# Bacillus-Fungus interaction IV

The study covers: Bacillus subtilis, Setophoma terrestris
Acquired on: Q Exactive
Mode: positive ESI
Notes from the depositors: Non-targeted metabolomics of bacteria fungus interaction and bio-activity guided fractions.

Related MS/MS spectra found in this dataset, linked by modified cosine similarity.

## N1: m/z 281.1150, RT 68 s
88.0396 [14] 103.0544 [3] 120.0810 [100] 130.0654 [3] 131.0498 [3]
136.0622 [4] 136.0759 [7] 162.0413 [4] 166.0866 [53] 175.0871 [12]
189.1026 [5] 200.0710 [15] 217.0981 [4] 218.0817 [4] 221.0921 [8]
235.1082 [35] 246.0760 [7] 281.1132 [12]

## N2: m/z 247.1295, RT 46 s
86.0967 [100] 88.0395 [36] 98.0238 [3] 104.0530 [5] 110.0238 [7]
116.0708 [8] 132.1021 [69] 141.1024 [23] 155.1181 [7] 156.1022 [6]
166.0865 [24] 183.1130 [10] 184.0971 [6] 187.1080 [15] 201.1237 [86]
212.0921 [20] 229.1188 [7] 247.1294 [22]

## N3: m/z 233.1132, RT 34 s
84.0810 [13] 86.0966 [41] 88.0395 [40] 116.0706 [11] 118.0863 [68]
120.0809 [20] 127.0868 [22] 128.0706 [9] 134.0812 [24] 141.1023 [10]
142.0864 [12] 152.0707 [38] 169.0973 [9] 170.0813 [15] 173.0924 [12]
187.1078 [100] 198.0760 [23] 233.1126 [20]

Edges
N1 = N3 +C4 (48.0018)
N2 = N3 +CH2 (14.0162)

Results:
N1: [M+H]+ of C13H16N2O5: Asp-Phe, NC(CC(=O)O)C(=O)NC(Cc1ccccc1)C(=O)O, or an isomer much like it.
N3: Composition C9H17N2O5+; not identified further. Likely class: Carboxylic acids and derivatives.
N2: Composition C10H19N2O5+; not identified further.
